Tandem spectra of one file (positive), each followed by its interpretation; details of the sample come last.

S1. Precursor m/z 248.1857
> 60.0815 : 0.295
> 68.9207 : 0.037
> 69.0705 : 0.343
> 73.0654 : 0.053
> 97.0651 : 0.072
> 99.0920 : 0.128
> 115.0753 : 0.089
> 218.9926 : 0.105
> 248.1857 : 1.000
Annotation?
Fragments: 115.0753 C6H11O2+, 97.0651 C6H9O+, 73.0654 C4H9O+, 69.0705 C5H9+, 60.0815 C3H10N+. Composition C12H26NO4+; not identified further. Elutes at 1.6 min.
Structure candidates for C12H26NO4 [M]+, most likely first: C[N+](C)(C)CCCCCC(=O)OCC(O)CO (in silico) 11%; none of these 89%

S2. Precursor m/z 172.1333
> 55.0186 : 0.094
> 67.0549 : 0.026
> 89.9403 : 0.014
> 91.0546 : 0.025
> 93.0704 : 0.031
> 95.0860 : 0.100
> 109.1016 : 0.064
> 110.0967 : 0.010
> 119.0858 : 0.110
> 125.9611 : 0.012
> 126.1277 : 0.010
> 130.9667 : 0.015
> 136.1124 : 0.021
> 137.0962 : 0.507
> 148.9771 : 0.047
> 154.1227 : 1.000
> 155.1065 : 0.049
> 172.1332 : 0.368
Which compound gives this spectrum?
Putatively gabapentin (C9H17NO2, [M+H]+): NCC1(CC(=O)O)CCCCC1. Elutes at 1.6 min.

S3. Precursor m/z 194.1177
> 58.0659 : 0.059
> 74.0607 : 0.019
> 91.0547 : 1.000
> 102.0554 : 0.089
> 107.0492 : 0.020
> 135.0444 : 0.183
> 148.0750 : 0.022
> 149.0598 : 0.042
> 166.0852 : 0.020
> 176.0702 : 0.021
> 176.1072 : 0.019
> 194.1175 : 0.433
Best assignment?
Assigned ions: 135.0444 C8H7O2+, 102.0554 C4H8NO2+, 91.0547 C7H7+, 58.0659 C3H8N+. Composition C11H16NO2+; not identified further. Elutes at 1.5 min.

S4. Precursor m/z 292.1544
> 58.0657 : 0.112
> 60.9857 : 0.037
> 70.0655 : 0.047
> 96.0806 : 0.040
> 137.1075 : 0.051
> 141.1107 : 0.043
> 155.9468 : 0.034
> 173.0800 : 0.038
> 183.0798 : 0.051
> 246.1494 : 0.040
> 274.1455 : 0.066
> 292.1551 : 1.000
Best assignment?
Composition C16H22NO4+; not identified further. Elutes at 0.7 min.

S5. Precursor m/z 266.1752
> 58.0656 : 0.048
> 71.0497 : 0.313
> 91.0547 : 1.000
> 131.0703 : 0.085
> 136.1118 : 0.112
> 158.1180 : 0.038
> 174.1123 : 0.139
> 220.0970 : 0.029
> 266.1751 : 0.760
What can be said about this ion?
Assigned ions: 91.0547 C7H7+, 71.0497 C4H7O+. Composition C15H24NO3+; not identified further. Elutes at 1.5 min.

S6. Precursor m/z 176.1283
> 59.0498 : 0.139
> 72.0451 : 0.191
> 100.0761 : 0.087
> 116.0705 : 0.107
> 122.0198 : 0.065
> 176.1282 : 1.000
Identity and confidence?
Ion C8H18NO3+, likely [M+H]+ of C8H17NO3; structure open. Elutes at 0.6 min.
Structure candidates for C8H17NO3 [M+H]+, most likely first: ethyl 3-(2-methoxyethoxy)propanimidate, CCOC(=N)CCOCCOC 12%; none of these 88%

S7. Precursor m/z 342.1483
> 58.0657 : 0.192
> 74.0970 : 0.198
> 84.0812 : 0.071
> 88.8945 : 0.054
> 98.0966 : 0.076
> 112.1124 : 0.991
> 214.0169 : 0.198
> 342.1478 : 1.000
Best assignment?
Fragments: 214.0169 C8H8NO4S+, 112.1124 C7H14N+, 98.0966 C6H12N+, 58.0657 C3H8N+. C15H23N3O4S, seen as [M+H]+. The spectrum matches Sulpiride, CCN1CCCC1CNC(=O)c1cc(S(N)(=O)=O)ccc1OC (MSI level 2). Regioisomers cannot be ruled out by MS2. Belongs to Benzenoids > Benzene and substituted derivatives. Elutes at 1.6 min.

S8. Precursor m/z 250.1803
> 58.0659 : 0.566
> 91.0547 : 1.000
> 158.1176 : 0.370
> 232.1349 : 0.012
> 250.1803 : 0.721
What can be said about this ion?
Fragments: 158.1176 C8H16NO2+, 91.0547 C7H7+, 58.0659 C3H8N+. Ion C15H24NO2+, likely [M]+ of C15H24NO2; structure open. Elutes at 0.7 min.
Structure candidates for C15H24NO2 [M]+, most likely first: C[N+](C)(CCCCCC(=O)O)Cc1ccccc1 (in silico) 23%; none of these 77%

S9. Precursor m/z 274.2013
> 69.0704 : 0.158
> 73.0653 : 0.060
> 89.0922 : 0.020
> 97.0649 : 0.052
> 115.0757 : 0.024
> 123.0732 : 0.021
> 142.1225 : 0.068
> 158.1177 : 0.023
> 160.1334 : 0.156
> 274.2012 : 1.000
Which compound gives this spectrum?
Peaks explained: 160.1334 C8H18NO2+, 142.1225 C8H16NO+, 69.0704 C5H9+. Composition C14H28NO4+; not identified further. Elutes at 1.5 min.

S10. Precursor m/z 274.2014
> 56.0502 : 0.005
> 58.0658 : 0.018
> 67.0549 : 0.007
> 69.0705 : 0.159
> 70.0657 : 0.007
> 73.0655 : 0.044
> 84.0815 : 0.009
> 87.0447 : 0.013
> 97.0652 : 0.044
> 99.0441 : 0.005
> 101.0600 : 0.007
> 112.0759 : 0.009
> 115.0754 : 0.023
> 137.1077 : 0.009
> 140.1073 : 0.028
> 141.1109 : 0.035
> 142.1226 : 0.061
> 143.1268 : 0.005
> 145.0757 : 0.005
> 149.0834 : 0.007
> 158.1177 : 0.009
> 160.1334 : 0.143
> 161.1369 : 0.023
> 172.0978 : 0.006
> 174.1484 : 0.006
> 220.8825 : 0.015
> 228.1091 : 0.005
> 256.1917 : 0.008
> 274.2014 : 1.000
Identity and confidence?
Composition C14H28NO4+; not identified further. Elutes at 0.6 min.
Structure candidates for C14H28NO4 [M]+, most likely first: C[N+](C)(CCCCCC(=O)O)CCCCCC(=O)O (in silico) 19%; none of these 81%

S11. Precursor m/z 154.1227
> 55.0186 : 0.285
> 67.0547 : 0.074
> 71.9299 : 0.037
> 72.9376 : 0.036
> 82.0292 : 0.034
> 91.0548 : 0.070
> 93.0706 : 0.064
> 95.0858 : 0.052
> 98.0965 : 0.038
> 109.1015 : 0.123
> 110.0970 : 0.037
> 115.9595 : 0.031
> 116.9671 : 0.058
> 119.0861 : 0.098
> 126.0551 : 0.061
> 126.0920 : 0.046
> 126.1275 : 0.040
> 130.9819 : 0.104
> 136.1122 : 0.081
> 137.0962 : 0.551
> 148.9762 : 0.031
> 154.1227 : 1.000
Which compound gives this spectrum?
Composition C9H16NO+; not identified further. Elutes at 1.6 min.

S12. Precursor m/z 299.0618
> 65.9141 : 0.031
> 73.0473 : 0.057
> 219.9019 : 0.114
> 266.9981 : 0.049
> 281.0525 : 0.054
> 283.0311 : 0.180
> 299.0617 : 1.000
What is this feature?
Unassigned. Elutes at 1.2 min.

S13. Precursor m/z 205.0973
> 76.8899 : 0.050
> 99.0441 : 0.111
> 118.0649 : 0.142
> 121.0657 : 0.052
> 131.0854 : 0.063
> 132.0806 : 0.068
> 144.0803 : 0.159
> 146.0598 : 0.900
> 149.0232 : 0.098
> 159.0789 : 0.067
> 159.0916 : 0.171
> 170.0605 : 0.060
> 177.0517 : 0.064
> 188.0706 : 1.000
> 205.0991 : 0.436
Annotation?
The precursor loses H3N (ammonia) to 188.0706, CH2O2 (formic acid (or H2O + CO)) to 159.0916. Diagnostic: 159.0916 tryptophan immonium. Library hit: Tryptophan; C11H12N2O2; [M+H]+; C(c1c[nH]c2ccccc12)C(N)C(=O)O. Ambiguous: O=C(O)CNCc1c[nH]c2ccccc12 fits too. Elutes at 1.8 min.

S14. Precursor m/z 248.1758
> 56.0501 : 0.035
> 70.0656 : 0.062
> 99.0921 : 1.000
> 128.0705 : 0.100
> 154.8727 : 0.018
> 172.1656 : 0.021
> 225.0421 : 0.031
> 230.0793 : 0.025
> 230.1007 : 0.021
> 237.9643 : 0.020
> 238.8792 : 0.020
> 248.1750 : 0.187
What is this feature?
Ion C14H22N3O+, likely [M+H]+ of C14H21N3O; structure open. Elutes at 1.7 min.
Structure candidates for C14H21N3O [M+H]+, most likely first: N-(2,6-dimethylphenyl)-2-piperazin-1-ylacetamide, Cc1cccc(C)c1NC(=O)CN1CCNCC1 49%; none of these 51%

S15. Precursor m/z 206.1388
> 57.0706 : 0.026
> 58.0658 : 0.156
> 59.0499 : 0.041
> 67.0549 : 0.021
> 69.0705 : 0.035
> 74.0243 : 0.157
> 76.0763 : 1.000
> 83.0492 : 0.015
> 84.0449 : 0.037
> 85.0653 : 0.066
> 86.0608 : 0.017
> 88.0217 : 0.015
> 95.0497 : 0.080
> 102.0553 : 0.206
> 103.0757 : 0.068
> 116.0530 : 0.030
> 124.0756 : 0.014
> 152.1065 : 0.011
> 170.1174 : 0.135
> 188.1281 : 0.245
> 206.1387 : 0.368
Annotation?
Neutral formula C9H19NO4 ([M+H]+); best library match Dexpanthenol, SMILES C(=O)(NCCCO)C(O)C(C)(C)CO. Regioisomers cannot be ruled out by MS2. Elutes at 1.4 min.

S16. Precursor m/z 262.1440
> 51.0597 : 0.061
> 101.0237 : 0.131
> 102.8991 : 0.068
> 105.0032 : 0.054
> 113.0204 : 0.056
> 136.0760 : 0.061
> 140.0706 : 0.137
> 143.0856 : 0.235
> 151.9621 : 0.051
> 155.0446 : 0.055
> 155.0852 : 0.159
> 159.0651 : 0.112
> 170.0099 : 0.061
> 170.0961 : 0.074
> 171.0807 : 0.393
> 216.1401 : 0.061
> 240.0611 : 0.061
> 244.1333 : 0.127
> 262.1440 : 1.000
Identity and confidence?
Composition C15H20NO3+; not identified further. Elutes at 0.7 min.

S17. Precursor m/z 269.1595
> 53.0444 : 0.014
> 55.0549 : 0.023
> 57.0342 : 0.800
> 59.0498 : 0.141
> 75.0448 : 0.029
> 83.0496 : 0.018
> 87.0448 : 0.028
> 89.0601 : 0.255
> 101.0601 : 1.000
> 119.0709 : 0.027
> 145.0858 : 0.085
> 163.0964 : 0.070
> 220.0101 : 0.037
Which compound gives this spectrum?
Fragments: 163.0964 C7H15O4+, 145.0858 C7H13O3+, 101.0601 C5H9O2+, 89.0601 C4H9O2+, 59.0498 C3H7O+, 57.0342 C3H5O+. Ion C11H25O7+, likely [M+H]+ of C11H24O7; structure open. Elutes at 1.5 min.
Structure candidates for C11H24O7 [M+H]+, most likely first: 1,3-bis[2-(2-hydroxyethoxy)ethoxy]propan-2-ol, OCCOCCOCC(O)COCCOCCO 21%; 2-[2-[2,3-bis(2-hydroxyethoxy)propoxy]ethoxy]ethanol, OCCOCCOCC(COCCO)OCCO 9%; 2-[2-[1,3-bis(2-hydroxyethoxy)propan-2-yloxy]ethoxy]ethanol, OCCOCCOC(COCCO)COCCO 7%; OCCOCCOCC(CO)OCCOCCO (in silico) 3%; none of these 60%

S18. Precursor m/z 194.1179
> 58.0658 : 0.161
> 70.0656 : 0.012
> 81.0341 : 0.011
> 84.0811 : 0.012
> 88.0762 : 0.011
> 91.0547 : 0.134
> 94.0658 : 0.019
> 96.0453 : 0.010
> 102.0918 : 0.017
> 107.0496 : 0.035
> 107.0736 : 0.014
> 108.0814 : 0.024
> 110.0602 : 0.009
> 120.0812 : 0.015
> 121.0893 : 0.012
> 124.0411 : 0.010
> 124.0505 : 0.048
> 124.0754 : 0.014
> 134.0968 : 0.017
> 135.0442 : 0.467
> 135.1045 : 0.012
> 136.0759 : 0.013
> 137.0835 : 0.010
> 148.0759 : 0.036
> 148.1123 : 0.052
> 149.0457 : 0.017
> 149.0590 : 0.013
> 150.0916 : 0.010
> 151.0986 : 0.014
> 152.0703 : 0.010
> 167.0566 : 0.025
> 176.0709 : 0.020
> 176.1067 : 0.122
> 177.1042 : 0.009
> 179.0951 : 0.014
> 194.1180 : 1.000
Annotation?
Composition C11H16NO2+; not identified further. Elutes at 0.6 min.

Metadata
Source given for the study: environmental samples
MS platform: Q Exactive HF
Preparation in this study: Solid phase extraction of river water on C18, HLB or PPL cartridges; analysis by LC-MS/MS on a Q Exactive HF.
Run details: extract: PPL solid phase extraction; material: river water dissolved organic matter
Project: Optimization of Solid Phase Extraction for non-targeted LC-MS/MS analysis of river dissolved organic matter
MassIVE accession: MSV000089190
